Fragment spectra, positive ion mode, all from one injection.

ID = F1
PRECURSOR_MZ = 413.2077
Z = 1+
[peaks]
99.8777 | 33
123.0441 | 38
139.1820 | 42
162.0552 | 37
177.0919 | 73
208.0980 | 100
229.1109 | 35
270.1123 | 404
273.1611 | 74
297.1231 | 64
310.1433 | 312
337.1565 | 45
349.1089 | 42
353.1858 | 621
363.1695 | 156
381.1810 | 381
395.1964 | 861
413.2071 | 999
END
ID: Likely formula C23H28N2O5 ([M+H]+, ion C23H29N2O5+). Confidence 0.87. RT = 116 s.
Peak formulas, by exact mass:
- 413.2071 C23H29N2O5+ precursor
- 395.1964 C23H27N2O4+ (loss of H2O)
- 381.1810 C22H25N2O4+ (loss of CH4O)
- 363.1695 C22H23N2O3+ (loss of CH6O2)
- 353.1858 C21H25N2O3+ (loss of C2H4O2)
- 337.1565 C20H21N2O3+ (loss of C3H8O2)
- 310.1433 C19H20NO3+
- 297.1231 C17H17N2O3+
- 273.1611 C16H21N2O2+
- 270.1123 C16H16NO3+
- 208.0980 C11H14NO3+
- 177.0919 C11H13O2+
- 162.0552 C9H8NO2+
- 123.0441 C7H7O2+

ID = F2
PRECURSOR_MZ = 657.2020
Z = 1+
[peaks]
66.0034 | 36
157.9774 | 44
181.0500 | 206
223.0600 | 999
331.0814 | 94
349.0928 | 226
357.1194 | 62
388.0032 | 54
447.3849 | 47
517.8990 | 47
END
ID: Likely formula C29H36O17 ([M+H]+, ion C29H37O17+). Likely class: Flavonoids. Confidence 0.94. RT = 122 s.
Peak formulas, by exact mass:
- 357.1194 C16H21O9+
- 349.0928 C17H17O8+
- 331.0814 C17H15O7+
- 223.0600 C11H11O5+
- 181.0500 C9H9O4+

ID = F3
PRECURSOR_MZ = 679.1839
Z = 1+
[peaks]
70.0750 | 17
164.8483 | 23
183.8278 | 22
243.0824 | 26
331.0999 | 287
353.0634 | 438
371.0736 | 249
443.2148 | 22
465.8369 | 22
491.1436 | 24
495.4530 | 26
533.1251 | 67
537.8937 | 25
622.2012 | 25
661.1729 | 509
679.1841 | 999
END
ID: Likely formula C29H36O17 ([M+Na]+, ion C29H36NaO17+). Confidence 0.98. RT = 125 s.
Peak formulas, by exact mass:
- 679.1841 C29H36NaO17+ precursor
- 661.1729 C29H34NaO16+ (loss of H2O)
- 533.1251 C23H26NaO13+
- 371.0736 C17H16NaO8+
- 353.0634 C17H14NaO7+
- 331.0999 C12H20NaO9+

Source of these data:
Species: Calathea
Acquired on: Orbitrap Fusion
Study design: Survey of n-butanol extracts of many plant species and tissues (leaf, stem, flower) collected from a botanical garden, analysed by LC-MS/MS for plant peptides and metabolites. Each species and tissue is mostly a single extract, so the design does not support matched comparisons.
Material: leaf
Setting: botanical garden, adult live plants
Study: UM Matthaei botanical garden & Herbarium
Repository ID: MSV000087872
